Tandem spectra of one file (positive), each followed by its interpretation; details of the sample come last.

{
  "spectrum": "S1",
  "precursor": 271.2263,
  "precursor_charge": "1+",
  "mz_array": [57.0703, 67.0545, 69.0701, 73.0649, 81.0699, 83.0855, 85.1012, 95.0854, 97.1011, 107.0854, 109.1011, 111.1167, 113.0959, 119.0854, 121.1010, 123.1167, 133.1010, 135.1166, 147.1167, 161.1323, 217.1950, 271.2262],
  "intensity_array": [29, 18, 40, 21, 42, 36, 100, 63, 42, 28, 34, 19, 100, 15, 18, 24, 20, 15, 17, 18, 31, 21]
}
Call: Ion C16H31O3+, likely [M+H]+ of C16H30O3; structure open. RT 6.3 min.
Peak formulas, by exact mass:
- 57.0703 = C4H9+
- 67.0545 = C5H7+
- 69.0701 = C5H9+
- 73.0649 = C4H9O+
- 81.0699 = C6H9+
- 83.0855 = C6H11+
- 85.1012 = C6H13+
- 95.0854 = C7H11+
- 97.1011 = C7H13+
- 107.0854 = C8H11+
- 109.1011 = C8H13+
- 111.1167 = C8H15+
- 113.0959 = C7H13O+
- 119.0854 = C9H11+
- 121.1010 = C9H13+
- 123.1167 = C9H15+
- 133.1010 = C10H13+
- 135.1166 = C10H15+
- 147.1167 = C11H15+
- 217.1950 = C16H25+ (3 H2O lost)
- 271.2262 = C16H31O3+ (precursor)

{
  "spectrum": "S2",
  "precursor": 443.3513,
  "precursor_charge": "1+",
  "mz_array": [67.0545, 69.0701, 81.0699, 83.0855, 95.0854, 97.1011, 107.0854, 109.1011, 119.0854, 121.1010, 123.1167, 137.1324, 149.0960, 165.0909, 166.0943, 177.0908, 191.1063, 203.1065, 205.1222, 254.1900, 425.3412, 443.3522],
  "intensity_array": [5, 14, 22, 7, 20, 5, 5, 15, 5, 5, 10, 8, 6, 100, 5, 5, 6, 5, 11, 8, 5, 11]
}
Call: Ion formula C29H47O3+; adduct and structure open. Likely class: Prenol lipids. RT 6.3 min.
Peak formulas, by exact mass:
- 67.0545 = C5H7+
- 69.0701 = C5H9+
- 81.0699 = C6H9+
- 83.0855 = C6H11+
- 95.0854 = C7H11+
- 97.1011 = C7H13+
- 107.0854 = C8H11+
- 109.1011 = C8H13+
- 119.0854 = C9H11+
- 121.1010 = C9H13+
- 123.1167 = C9H15+
- 137.1324 = C10H17+
- 149.0960 = C10H13O+
- 165.0909 = C10H13O2+
- 177.0908 = C11H13O2+
- 191.1063 = C12H15O2+
- 203.1065 = C13H15O2+
- 205.1222 = C13H17O2+
- 425.3412 = C29H45O2+ (H2O lost)
- 443.3522 = C29H47O3+ (precursor)
Structure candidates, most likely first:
- 13'-carboxy-alpha-tocopherol, Cc1c(C)c2c(c(C)c1O)CCC(C)(CCCC(C)CCCC(C)CCCC(C)C(=O)O)O2 as [M+H-H2O]+: 0.14
- CC(C)=CCCC(C)=CCCC(C)=CCCC(C)(O)CCc1c(C)c(O)c(C)c(C)c1O as [M+H]+: 0.13
- none of these: 0.73

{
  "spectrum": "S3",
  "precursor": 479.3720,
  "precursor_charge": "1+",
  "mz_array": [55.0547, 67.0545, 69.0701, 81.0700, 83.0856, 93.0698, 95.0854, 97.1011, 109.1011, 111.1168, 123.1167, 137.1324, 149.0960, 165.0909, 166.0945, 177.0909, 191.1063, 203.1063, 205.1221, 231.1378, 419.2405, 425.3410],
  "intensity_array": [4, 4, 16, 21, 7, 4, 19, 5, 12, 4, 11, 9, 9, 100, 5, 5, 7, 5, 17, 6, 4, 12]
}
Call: Ion C29H51O5+, likely [M+H]+ of C29H50O5; structure open. Likely class: Prenol lipids. RT 6.3 min.
Peak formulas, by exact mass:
- 67.0545 = C5H7+
- 69.0701 = C5H9+
- 81.0700 = C6H9+
- 83.0856 = C6H11+
- 93.0698 = C7H9+
- 95.0854 = C7H11+
- 97.1011 = C7H13+
- 109.1011 = C8H13+
- 123.1167 = C9H15+
- 137.1324 = C10H17+
- 149.0960 = C10H13O+
- 165.0909 = C10H13O2+
- 177.0909 = C11H13O2+
- 191.1063 = C12H15O2+
- 203.1063 = C13H15O2+
- 205.1221 = C13H17O2+
- 231.1378 = C15H19O2+
- 425.3410 = C29H45O2+ (3 H2O lost)
Structure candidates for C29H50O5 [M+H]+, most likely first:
- Cc1c(C)c2c(c(C)c1O)CCC(C)(CCCC(C)CCCC(C)(O)CCC(O)C(C)(C)O)O2: 0.30
- Cc1c(C)c2c(c(C)c1O)CCC(C)(CCCC(CO)CCCC(CO)CCCC(C)CO)O2: 0.12
- CCC(O)C(O)CCC(C)(O)CCCC(C)CCCC1(C)CCc2c(C)c(O)c(C)c(C)c2O1: 0.06
- none of these: 0.52

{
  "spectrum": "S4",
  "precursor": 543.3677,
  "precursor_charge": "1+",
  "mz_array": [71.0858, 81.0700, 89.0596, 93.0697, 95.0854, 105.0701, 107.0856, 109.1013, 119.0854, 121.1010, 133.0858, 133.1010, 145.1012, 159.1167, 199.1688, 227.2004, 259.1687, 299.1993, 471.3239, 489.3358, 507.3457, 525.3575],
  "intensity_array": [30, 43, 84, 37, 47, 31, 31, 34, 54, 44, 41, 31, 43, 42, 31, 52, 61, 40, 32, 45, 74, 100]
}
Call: Ion formula C33H51O6+; adduct and structure open. RT 6.3 min.
Peak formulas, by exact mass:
- 71.0858 = C5H11+
- 81.0700 = C6H9+
- 93.0697 = C7H9+
- 95.0854 = C7H11+
- 105.0701 = C8H9+
- 107.0856 = C8H11+
- 109.1013 = C8H13+
- 119.0854 = C9H11+
- 121.1010 = C9H13+
- 133.1010 = C10H13+
- 145.1012 = C11H13+
- 159.1167 = C12H15+
- 199.1688 = C12H23O2+
- 227.2004 = C14H27O2+
- 259.1687 = C17H23O2+
- 299.1993 = C20H27O2+
- 471.3239 = C33H43O2+ (H8O4 lost)
- 489.3358 = C33H45O3+ (3 H2O lost)
- 507.3457 = C33H47O4+ (2 H2O lost)
- 525.3575 = C33H49O5+ (H2O lost)

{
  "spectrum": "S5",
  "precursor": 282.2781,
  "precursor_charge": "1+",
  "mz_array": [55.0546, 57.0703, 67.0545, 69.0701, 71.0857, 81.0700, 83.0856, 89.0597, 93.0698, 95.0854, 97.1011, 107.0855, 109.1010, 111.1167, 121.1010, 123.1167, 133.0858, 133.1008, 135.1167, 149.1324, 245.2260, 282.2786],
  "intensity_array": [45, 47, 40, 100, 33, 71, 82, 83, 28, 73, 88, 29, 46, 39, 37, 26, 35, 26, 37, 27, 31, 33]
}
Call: Ion formula C18H36NO+; adduct and structure open. Likely class: Fatty Acyls. RT 6.3 min.
Peak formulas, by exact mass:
- 55.0546 = C4H7+
- 57.0703 = C4H9+
- 67.0545 = C5H7+
- 69.0701 = C5H9+
- 71.0857 = C5H11+
- 81.0700 = C6H9+
- 83.0856 = C6H11+
- 93.0698 = C7H9+
- 95.0854 = C7H11+
- 97.1011 = C7H13+
- 107.0855 = C8H11+
- 109.1010 = C8H13+
- 111.1167 = C8H15+
- 121.1010 = C9H13+
- 123.1167 = C9H15+
- 133.1008 = C10H13+
- 135.1167 = C10H15+
- 149.1324 = C11H17+
- 282.2786 = C18H36NO+ (precursor)

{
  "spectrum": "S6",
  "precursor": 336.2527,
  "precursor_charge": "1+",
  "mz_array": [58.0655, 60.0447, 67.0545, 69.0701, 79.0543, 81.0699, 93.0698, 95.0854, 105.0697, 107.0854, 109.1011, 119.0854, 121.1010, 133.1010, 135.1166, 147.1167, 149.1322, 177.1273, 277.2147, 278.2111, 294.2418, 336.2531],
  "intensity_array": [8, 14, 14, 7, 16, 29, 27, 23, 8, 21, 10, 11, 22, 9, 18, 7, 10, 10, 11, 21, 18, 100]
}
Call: Ion formula C20H34NO3+; adduct and structure open. RT 6.3 min.
Peak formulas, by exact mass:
- 58.0655 = C3H8N+
- 60.0447 = C2H6NO+
- 67.0545 = C5H7+
- 69.0701 = C5H9+
- 79.0543 = C6H7+
- 81.0699 = C6H9+
- 93.0698 = C7H9+
- 95.0854 = C7H11+
- 105.0697 = C8H9+
- 107.0854 = C8H11+
- 109.1011 = C8H13+
- 119.0854 = C9H11+
- 121.1010 = C9H13+
- 133.1010 = C10H13+
- 135.1166 = C10H15+
- 147.1167 = C11H15+
- 149.1322 = C11H17+
- 177.1273 = C12H17O+
- 277.2147 = C18H29O2+ (C2H5NO lost)
- 278.2111 = C17H28NO2+ (C3H6O lost)
- 294.2418 = C18H32NO2+ (C2H2O lost)
- 336.2531 = C20H34NO3+ (precursor)

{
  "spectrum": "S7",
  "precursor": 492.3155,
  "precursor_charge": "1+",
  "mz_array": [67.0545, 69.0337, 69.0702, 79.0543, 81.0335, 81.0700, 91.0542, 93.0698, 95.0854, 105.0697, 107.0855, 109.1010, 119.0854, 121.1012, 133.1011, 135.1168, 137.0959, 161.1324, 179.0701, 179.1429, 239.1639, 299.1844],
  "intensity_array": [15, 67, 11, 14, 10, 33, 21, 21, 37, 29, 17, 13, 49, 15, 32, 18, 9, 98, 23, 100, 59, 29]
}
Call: Ion C24H46NO9+, likely [M+NH4]+ of C24H42O9; structure open. RT 6.3 min.
Peak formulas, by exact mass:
- 67.0545 = C5H7+
- 69.0337 = C4H5O+
- 69.0702 = C5H9+
- 79.0543 = C6H7+
- 81.0335 = C5H5O+
- 81.0700 = C6H9+
- 91.0542 = C7H7+
- 93.0698 = C7H9+
- 95.0854 = C7H11+
- 105.0697 = C8H9+
- 107.0855 = C8H11+
- 109.1010 = C8H13+
- 119.0854 = C9H11+
- 121.1012 = C9H13+
- 133.1011 = C10H13+
- 135.1168 = C10H15+
- 137.0959 = C9H13O+
- 161.1324 = C12H17+
- 179.0701 = C10H11O3+
- 179.1429 = C12H19O+
- 239.1639 = C14H23O3+
- 299.1844 = C16H27O5+

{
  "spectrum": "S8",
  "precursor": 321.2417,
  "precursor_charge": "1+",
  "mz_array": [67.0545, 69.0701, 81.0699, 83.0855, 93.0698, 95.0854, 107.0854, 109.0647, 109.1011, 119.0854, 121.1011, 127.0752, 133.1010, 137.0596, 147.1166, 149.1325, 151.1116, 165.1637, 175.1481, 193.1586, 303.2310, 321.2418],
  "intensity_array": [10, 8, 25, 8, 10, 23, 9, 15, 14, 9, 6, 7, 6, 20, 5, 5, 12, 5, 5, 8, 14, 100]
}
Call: Ion formula C20H33O3+; adduct and structure open. RT 6.3 min.
Peak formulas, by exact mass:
- 67.0545 = C5H7+
- 69.0701 = C5H9+
- 81.0699 = C6H9+
- 83.0855 = C6H11+
- 93.0698 = C7H9+
- 95.0854 = C7H11+
- 107.0854 = C8H11+
- 109.0647 = C7H9O+
- 109.1011 = C8H13+
- 119.0854 = C9H11+
- 121.1011 = C9H13+
- 127.0752 = C7H11O2+
- 133.1010 = C10H13+
- 137.0596 = C8H9O2+
- 147.1166 = C11H15+
- 149.1325 = C11H17+
- 151.1116 = C10H15O+
- 165.1637 = C12H21+
- 175.1481 = C13H19+
- 193.1586 = C13H21O+
- 303.2310 = C20H31O2+ (H2O lost)
- 321.2418 = C20H33O3+ (precursor)

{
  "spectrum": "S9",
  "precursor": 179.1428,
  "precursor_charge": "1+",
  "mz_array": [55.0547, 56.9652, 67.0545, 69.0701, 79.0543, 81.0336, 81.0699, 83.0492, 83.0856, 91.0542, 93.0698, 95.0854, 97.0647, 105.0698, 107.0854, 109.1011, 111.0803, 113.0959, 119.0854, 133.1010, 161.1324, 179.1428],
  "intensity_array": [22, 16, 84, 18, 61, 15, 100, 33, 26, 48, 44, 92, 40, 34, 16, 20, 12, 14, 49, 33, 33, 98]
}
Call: Ion formula C12H19O+; adduct and structure open. Co-elutes with S7, which gives this ion as a fragment: possibly formed in the source. RT 6.4 min.
Peak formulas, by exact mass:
- 55.0547 = C4H7+
- 67.0545 = C5H7+
- 69.0701 = C5H9+
- 79.0543 = C6H7+
- 81.0336 = C5H5O+ (C7H14 lost)
- 81.0699 = C6H9+ (C6H10O lost)
- 83.0492 = C5H7O+ (C7H12 lost)
- 83.0856 = C6H11+ (C6H8O lost)
- 91.0542 = C7H7+ (C5H12O lost)
- 93.0698 = C7H9+ (C5H10O lost)
- 95.0854 = C7H11+ (C5H8O lost)
- 97.0647 = C6H9O+ (C6H10 lost)
- 105.0698 = C8H9+ (C4H10O lost)
- 107.0854 = C8H11+ (C4H8O lost)
- 109.1011 = C8H13+ (C4H6O lost)
- 111.0803 = C7H11O+ (C5H8 lost)
- 113.0959 = C7H13O+ (C5H6 lost)
- 119.0854 = C9H11+ (C3H8O lost)
- 133.1010 = C10H13+ (C2H6O lost)
- 161.1324 = C12H17+ (H2O lost)
- 179.1428 = C12H19O+ (precursor)

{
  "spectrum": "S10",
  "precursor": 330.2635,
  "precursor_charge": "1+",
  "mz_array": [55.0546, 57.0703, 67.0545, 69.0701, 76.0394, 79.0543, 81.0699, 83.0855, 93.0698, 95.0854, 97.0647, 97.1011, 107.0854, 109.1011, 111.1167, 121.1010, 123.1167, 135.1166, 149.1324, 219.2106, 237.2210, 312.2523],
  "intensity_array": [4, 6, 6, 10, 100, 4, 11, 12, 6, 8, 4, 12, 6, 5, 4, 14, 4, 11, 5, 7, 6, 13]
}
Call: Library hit: 3-hydroxyhexadecanoyl glycine; C18H35NO4; [M+H]+; CCCCCCCCCCCCCC(O)CC(=O)NCC(=O)O. Chain isomers are possible. RT 6.4 min.
Peak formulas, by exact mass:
- 55.0546 = C4H7+
- 57.0703 = C4H9+
- 67.0545 = C5H7+
- 69.0701 = C5H9+
- 76.0394 = C2H6NO2+
- 79.0543 = C6H7+
- 81.0699 = C6H9+
- 83.0855 = C6H11+
- 93.0698 = C7H9+
- 95.0854 = C7H11+
- 97.0647 = C6H9O+
- 97.1011 = C7H13+
- 107.0854 = C8H11+
- 109.1011 = C8H13+
- 111.1167 = C8H15+
- 121.1010 = C9H13+
- 123.1167 = C9H15+
- 135.1166 = C10H15+
- 149.1324 = C11H17+
- 219.2106 = C16H27+
- 237.2210 = C16H29O+ (C2H7NO3 lost)
- 312.2523 = C18H34NO3+ (H2O lost)

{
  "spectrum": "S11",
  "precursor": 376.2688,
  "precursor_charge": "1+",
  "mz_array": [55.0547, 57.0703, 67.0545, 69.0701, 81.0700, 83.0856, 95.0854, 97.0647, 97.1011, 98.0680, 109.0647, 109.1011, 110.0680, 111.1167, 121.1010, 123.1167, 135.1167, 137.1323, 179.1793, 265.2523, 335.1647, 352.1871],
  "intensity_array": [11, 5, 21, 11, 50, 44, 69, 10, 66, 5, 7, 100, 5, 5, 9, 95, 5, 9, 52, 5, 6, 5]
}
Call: Ion C19H38NO6+, likely [M+NH4]+ of C19H34O6; structure open. RT 6.4 min.
Peak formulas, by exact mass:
- 55.0547 = C4H7+
- 57.0703 = C4H9+
- 67.0545 = C5H7+
- 69.0701 = C5H9+
- 81.0700 = C6H9+
- 83.0856 = C6H11+
- 95.0854 = C7H11+
- 97.0647 = C6H9O+
- 97.1011 = C7H13+
- 109.0647 = C7H9O+
- 109.1011 = C8H13+
- 111.1167 = C8H15+
- 121.1010 = C9H13+
- 123.1167 = C9H15+
- 135.1167 = C10H15+
- 137.1323 = C10H17+
- 179.1793 = C13H23+
- 265.2523 = C18H33O+
Structure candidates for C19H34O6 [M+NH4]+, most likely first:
- (8,10-diacetyloxy-5,7,9-trimethyldecyl) acetate, CC(=O)OCCCCC(C)CC(C)C(OC(C)=O)C(C)COC(C)=O: 0.08
- 2,2-bis(acetyloxymethyl)undecyl acetate, CCCCCCCCCC(COC(C)=O)(COC(C)=O)COC(C)=O: 0.06
- CCCCCCCCCCC(OC(C)=O)C(COC(C)=O)OC(C)=O (in silico): 0.03
- none of these: 0.83

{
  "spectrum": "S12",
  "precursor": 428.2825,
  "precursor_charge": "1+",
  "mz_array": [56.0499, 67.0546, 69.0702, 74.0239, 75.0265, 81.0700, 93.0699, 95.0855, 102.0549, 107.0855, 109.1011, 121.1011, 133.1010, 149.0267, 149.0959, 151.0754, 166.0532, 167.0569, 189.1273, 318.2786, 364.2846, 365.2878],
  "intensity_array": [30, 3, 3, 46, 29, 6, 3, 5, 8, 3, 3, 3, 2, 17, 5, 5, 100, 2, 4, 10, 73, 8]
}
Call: Ion C23H42NO4S+, likely [M+H]+ of C23H41NO4S; structure open. Likely class: Carboxylic acids and derivatives. RT 6.4 min.
Peak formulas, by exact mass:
- 56.0499 = C3H6N+
- 74.0239 = C2H4NO2+
- 75.0265 = C3H7S+
- 81.0700 = C6H9+
- 95.0855 = C7H11+
- 102.0549 = C4H8NO2+
- 149.0267 = C5H9O3S+
- 149.0959 = C10H13O+
- 151.0754 = C9H11O2+
- 166.0532 = C5H12NO3S+
- 318.2786 = C21H36NO+
- 364.2846 = C22H38NO3+ (CH4OS lost)

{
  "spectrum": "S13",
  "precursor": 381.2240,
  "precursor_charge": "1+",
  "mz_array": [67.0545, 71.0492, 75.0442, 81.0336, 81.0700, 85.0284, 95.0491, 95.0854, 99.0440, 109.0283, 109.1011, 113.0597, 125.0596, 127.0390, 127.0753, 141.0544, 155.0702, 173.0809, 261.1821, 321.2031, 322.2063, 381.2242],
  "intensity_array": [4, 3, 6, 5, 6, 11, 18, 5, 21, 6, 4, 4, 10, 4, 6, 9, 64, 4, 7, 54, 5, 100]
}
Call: Ion C19H34NaO6+, likely [M+Na]+ of C19H34O6; structure open. RT 6.4 min.
Peak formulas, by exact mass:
- 67.0545 = C5H7+
- 71.0492 = C4H7O+
- 75.0442 = C3H7O2+
- 81.0336 = C5H5O+
- 81.0700 = C6H9+
- 85.0284 = C4H5O2+
- 95.0491 = C6H7O+
- 95.0854 = C7H11+
- 99.0440 = C5H7O2+
- 109.0283 = C6H5O2+
- 109.1011 = C8H13+
- 113.0597 = C6H9O2+
- 125.0596 = C7H9O2+
- 127.0390 = C6H7O3+
- 127.0753 = C7H11O2+
- 141.0544 = C7H9O3+
- 155.0702 = C8H11O3+
- 173.0809 = C8H13O4+
- 261.1821 = C15H26NaO2+
- 321.2031 = C17H30NaO4+ (C2H4O2 lost)
- 381.2242 = C19H34NaO6+ (precursor)

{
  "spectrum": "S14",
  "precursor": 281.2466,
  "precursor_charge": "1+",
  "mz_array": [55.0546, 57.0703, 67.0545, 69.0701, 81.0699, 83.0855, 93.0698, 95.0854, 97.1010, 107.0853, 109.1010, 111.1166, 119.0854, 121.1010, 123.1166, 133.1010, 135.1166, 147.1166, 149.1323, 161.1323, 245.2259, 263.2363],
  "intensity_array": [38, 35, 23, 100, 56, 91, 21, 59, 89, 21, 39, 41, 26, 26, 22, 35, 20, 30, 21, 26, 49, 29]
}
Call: Ion formula C18H33O2+; adduct and structure open. RT 6.4 min.
Peak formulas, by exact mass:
- 55.0546 = C4H7+
- 57.0703 = C4H9+
- 67.0545 = C5H7+
- 69.0701 = C5H9+
- 81.0699 = C6H9+
- 83.0855 = C6H11+
- 93.0698 = C7H9+
- 95.0854 = C7H11+
- 97.1010 = C7H13+
- 107.0853 = C8H11+
- 109.1010 = C8H13+
- 111.1166 = C8H15+
- 119.0854 = C9H11+
- 121.1010 = C9H13+
- 123.1166 = C9H15+
- 133.1010 = C10H13+
- 135.1166 = C10H15+
- 147.1166 = C11H15+
- 149.1323 = C11H17+
- 245.2259 = C18H29+ (2 H2O lost)
- 263.2363 = C18H31O+ (H2O lost)

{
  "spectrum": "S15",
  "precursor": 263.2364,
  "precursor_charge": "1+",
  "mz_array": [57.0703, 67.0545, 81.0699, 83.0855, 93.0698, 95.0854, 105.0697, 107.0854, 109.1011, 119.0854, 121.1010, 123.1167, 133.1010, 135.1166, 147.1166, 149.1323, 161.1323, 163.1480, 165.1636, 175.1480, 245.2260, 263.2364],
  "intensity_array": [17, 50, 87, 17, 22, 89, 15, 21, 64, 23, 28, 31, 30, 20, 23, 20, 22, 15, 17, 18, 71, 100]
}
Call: Ion formula C18H31O+; adduct and structure open. Likely class: Fatty Acyls. RT 6.4 min.
Peak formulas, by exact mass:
- 57.0703 = C4H9+
- 67.0545 = C5H7+
- 81.0699 = C6H9+
- 83.0855 = C6H11+
- 93.0698 = C7H9+
- 95.0854 = C7H11+
- 105.0697 = C8H9+
- 107.0854 = C8H11+
- 109.1011 = C8H13+
- 119.0854 = C9H11+
- 121.1010 = C9H13+
- 123.1167 = C9H15+
- 133.1010 = C10H13+
- 135.1166 = C10H15+
- 147.1166 = C11H15+
- 149.1323 = C11H17+
- 161.1323 = C12H17+
- 163.1480 = C12H19+
- 165.1636 = C12H21+ (C6H10O lost)
- 175.1480 = C13H19+ (C5H12O lost)
- 245.2260 = C18H29+ (H2O lost)
- 263.2364 = C18H31O+ (precursor)

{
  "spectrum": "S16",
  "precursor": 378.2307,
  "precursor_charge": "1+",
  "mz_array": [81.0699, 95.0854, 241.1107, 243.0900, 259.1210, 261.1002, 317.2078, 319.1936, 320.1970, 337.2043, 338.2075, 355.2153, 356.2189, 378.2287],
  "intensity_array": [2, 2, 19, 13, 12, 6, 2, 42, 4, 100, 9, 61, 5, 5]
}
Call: Unknown. RT 6.4 min.

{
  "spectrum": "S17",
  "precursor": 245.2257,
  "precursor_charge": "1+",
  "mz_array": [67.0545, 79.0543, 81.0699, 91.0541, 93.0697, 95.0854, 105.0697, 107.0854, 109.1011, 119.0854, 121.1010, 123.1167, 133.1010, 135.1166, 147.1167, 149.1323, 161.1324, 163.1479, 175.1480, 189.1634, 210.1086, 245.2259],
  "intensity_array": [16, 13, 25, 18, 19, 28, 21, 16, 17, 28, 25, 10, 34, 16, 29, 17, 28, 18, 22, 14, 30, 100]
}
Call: Ion formula C18H29+; adduct and structure open. Possibly an in-source product of S14. RT 6.4 min.
Peak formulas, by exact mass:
- 67.0545 = C5H7+
- 79.0543 = C6H7+
- 81.0699 = C6H9+
- 91.0541 = C7H7+
- 93.0697 = C7H9+
- 95.0854 = C7H11+
- 105.0697 = C8H9+
- 107.0854 = C8H11+
- 109.1011 = C8H13+
- 119.0854 = C9H11+
- 121.1010 = C9H13+
- 123.1167 = C9H15+
- 133.1010 = C10H13+
- 135.1166 = C10H15+
- 147.1167 = C11H15+ (C7H14 lost)
- 149.1323 = C11H17+ (C7H12 lost)
- 161.1324 = C12H17+ (C6H12 lost)
- 163.1479 = C12H19+ (C6H10 lost)
- 175.1480 = C13H19+ (C5H10 lost)
- 189.1634 = C14H21+ (C4H8 lost)
- 245.2259 = C18H29+ (precursor)

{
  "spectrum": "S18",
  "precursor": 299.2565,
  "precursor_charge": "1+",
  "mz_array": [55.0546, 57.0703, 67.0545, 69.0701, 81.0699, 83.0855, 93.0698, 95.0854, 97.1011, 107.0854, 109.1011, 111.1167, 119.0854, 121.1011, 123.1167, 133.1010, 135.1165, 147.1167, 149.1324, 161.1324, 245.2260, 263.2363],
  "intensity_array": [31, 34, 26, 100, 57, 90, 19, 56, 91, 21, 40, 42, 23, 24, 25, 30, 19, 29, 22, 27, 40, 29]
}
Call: Ion formula C18H35O3+; adduct and structure open. RT 6.4 min.
Peak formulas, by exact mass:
- 55.0546 = C4H7+
- 57.0703 = C4H9+
- 67.0545 = C5H7+
- 69.0701 = C5H9+
- 81.0699 = C6H9+
- 83.0855 = C6H11+
- 93.0698 = C7H9+
- 95.0854 = C7H11+
- 97.1011 = C7H13+
- 107.0854 = C8H11+
- 109.1011 = C8H13+
- 111.1167 = C8H15+
- 119.0854 = C9H11+
- 121.1011 = C9H13+
- 123.1167 = C9H15+
- 133.1010 = C10H13+
- 135.1165 = C10H15+
- 147.1167 = C11H15+
- 149.1324 = C11H17+
- 161.1324 = C12H17+
- 245.2260 = C18H29+ (3 H2O lost)
- 263.2363 = C18H31O+ (2 H2O lost)

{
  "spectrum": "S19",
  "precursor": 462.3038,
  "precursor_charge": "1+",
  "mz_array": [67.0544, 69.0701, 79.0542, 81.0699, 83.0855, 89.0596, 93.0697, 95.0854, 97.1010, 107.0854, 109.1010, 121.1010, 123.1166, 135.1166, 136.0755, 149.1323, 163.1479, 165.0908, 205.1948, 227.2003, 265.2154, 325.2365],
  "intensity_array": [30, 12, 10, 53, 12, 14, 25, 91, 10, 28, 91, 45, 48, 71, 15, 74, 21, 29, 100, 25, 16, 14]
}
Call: Ion C23H44NO8+, likely [M+NH4]+ of C23H40O8; structure open. Likely class: Carboxylic acids and derivatives. RT 6.4 min.
Peak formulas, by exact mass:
- 67.0544 = C5H7+
- 69.0701 = C5H9+
- 79.0542 = C6H7+
- 81.0699 = C6H9+
- 83.0855 = C6H11+
- 89.0596 = C4H9O2+
- 93.0697 = C7H9+
- 95.0854 = C7H11+
- 97.1010 = C7H13+
- 107.0854 = C8H11+
- 109.1010 = C8H13+
- 121.1010 = C9H13+
- 123.1166 = C9H15+
- 135.1166 = C10H15+
- 149.1323 = C11H17+
- 163.1479 = C12H19+
- 165.0908 = C10H13O2+
- 205.1948 = C15H25+
- 227.2003 = C14H27O2+
- 265.2154 = C17H29O2+
- 325.2365 = C19H33O4+

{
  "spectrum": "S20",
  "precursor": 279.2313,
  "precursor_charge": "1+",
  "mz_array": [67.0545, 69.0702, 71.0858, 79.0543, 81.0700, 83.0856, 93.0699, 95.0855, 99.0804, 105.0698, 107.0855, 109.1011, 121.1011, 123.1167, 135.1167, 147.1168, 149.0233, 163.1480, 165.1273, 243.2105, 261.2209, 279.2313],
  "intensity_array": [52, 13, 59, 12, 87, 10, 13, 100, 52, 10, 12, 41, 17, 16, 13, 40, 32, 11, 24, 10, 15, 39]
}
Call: Ion formula C18H31O2+; adduct and structure open. Likely class: Fatty Acyls. RT 6.6 min.
Peak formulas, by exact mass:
- 67.0545 = C5H7+
- 69.0702 = C5H9+
- 71.0858 = C5H11+
- 79.0543 = C6H7+
- 81.0700 = C6H9+
- 83.0856 = C6H11+
- 93.0699 = C7H9+
- 95.0855 = C7H11+
- 99.0804 = C6H11O+
- 105.0698 = C8H9+
- 107.0855 = C8H11+
- 109.1011 = C8H13+
- 121.1011 = C9H13+
- 123.1167 = C9H15+
- 135.1167 = C10H15+
- 147.1168 = C11H15+
- 163.1480 = C12H19+
- 165.1273 = C11H17O+
- 243.2105 = C18H27+ (2 H2O lost)
- 261.2209 = C18H29O+ (H2O lost)
- 279.2313 = C18H31O2+ (precursor)

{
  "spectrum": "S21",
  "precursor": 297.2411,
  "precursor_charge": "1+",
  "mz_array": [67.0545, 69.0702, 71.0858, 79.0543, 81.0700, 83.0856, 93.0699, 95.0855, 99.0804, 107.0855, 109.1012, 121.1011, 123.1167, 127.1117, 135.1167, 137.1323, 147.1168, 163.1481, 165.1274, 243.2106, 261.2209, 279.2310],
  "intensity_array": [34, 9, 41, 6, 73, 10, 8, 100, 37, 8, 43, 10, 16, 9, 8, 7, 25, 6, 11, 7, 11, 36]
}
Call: Ion formula C18H33O3+; adduct and structure open. RT 6.6 min.
Peak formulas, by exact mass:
- 67.0545 = C5H7+
- 69.0702 = C5H9+
- 71.0858 = C5H11+
- 79.0543 = C6H7+
- 81.0700 = C6H9+
- 83.0856 = C6H11+
- 93.0699 = C7H9+
- 95.0855 = C7H11+
- 99.0804 = C6H11O+
- 107.0855 = C8H11+
- 109.1012 = C8H13+
- 121.1011 = C9H13+
- 123.1167 = C9H15+
- 127.1117 = C8H15O+
- 135.1167 = C10H15+
- 137.1323 = C10H17+
- 147.1168 = C11H15+
- 163.1481 = C12H19+
- 165.1274 = C11H17O+
- 243.2106 = C18H27+ (3 H2O lost)
- 261.2209 = C18H29O+ (2 H2O lost)
- 279.2310 = C18H31O2+ (H2O lost)

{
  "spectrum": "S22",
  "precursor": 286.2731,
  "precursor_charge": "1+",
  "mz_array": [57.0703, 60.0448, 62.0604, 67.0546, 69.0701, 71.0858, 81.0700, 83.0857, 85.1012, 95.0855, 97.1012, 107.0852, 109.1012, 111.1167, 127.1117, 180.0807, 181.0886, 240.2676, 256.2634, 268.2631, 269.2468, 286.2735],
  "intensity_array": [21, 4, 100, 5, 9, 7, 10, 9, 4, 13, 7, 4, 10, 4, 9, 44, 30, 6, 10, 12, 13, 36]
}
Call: Level 3: NAE 15:0 | C17H35NO2 | [M+H]+. RT 6.7 min.
Peak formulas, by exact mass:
- 57.0703 = C4H9+
- 62.0604 = C2H8NO+
- 67.0546 = C5H7+
- 69.0701 = C5H9+
- 71.0858 = C5H11+
- 81.0700 = C6H9+
- 83.0857 = C6H11+
- 85.1012 = C6H13+
- 95.0855 = C7H11+
- 97.1012 = C7H13+
- 109.1012 = C8H13+
- 111.1167 = C8H15+
- 127.1117 = C8H15O+
- 240.2676 = C16H34N+ (CH2O2 lost)
- 256.2634 = C16H34NO+ (CH2O lost)
- 268.2631 = C17H34NO+ (H2O lost)
- 269.2468 = C17H33O2+ (NH3 lost)
- 286.2735 = C17H36NO2+ (precursor)

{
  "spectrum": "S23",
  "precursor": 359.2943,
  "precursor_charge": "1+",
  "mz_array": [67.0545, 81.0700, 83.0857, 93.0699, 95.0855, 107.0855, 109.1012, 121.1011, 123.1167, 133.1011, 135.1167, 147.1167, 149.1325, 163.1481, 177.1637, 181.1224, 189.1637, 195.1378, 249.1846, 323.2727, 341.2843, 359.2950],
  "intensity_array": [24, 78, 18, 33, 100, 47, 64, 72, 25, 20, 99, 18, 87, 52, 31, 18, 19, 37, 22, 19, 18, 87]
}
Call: Lithocholic acid, C24H40O3, [M+H-H2O]+, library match (level 2). SMILES CC(CCC(=O)O)C1CCC2C3CCC4CC(O)CCC4(C)C3CCC12C. RT 6.7 min.
Peak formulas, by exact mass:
- 67.0545 = C5H7+
- 81.0700 = C6H9+
- 83.0857 = C6H11+
- 93.0699 = C7H9+
- 95.0855 = C7H11+
- 107.0855 = C8H11+
- 109.1012 = C8H13+
- 121.1011 = C9H13+
- 123.1167 = C9H15+
- 133.1011 = C10H13+
- 135.1167 = C10H15+
- 147.1167 = C11H15+
- 149.1325 = C11H17+
- 163.1481 = C12H19+
- 177.1637 = C13H21+
- 181.1224 = C11H17O2+
- 189.1637 = C14H21+
- 195.1378 = C12H19O2+
- 249.1846 = C16H25O2+
- 323.2727 = C24H35+ (2 H2O lost)
- 341.2843 = C24H37O+ (H2O lost)
- 359.2950 = C24H39O2+ (precursor)

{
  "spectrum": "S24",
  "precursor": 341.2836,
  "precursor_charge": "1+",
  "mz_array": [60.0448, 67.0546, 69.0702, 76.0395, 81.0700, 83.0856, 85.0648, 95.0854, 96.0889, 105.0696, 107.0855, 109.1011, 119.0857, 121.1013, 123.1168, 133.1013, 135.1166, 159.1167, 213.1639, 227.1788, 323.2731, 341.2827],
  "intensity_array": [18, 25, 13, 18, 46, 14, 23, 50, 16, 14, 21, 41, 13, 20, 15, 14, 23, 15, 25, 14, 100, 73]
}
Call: Ion formula C24H37O+; adduct and structure open. Likely class: Steroids and steroid derivatives. Co-elutes with S23, which gives this ion as a fragment: possibly formed in the source. RT 6.7 min.
Peak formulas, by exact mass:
- 67.0546 = C5H7+
- 69.0702 = C5H9+
- 81.0700 = C6H9+
- 83.0856 = C6H11+
- 85.0648 = C5H9O+
- 95.0854 = C7H11+
- 105.0696 = C8H9+
- 107.0855 = C8H11+
- 109.1011 = C8H13+
- 119.0857 = C9H11+
- 121.1013 = C9H13+
- 123.1168 = C9H15+
- 133.1013 = C10H13+
- 135.1166 = C10H15+
- 159.1167 = C12H15+
- 213.1639 = C16H21+
- 227.1788 = C17H23+
- 323.2731 = C24H35+ (H2O lost)
- 341.2827 = C24H37O+ (precursor)

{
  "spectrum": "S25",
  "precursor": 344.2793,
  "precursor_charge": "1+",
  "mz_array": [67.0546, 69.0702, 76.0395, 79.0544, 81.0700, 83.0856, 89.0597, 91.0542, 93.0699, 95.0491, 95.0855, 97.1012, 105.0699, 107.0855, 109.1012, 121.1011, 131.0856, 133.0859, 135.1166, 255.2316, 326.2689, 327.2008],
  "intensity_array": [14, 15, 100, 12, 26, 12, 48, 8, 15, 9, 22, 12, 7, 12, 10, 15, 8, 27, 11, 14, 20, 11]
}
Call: Ion formula C19H38NO4+; adduct and structure open. Likely class: Carboxylic acids and derivatives. RT 6.7 min.
Peak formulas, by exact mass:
- 67.0546 = C5H7+
- 69.0702 = C5H9+
- 76.0395 = C2H6NO2+
- 79.0544 = C6H7+
- 81.0700 = C6H9+
- 83.0856 = C6H11+
- 91.0542 = C7H7+
- 93.0699 = C7H9+
- 95.0491 = C6H7O+
- 95.0855 = C7H11+
- 97.1012 = C7H13+
- 105.0699 = C8H9+
- 107.0855 = C8H11+
- 109.1012 = C8H13+
- 121.1011 = C9H13+
- 131.0856 = C10H11+
- 135.1166 = C10H15+
- 255.2316 = C16H31O2+ (C3H7NO2 lost)
- 326.2689 = C19H36NO3+ (H2O lost)

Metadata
Species: Homo sapiens
Mass spectrometer: Q Exactive
Study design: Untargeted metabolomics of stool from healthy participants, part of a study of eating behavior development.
Material: stool
Clinical group: healthy
Method: C18 RP-UHPLC, Q Exactive, positive mode
Extract: ethanol-water (9:1)
Dataset: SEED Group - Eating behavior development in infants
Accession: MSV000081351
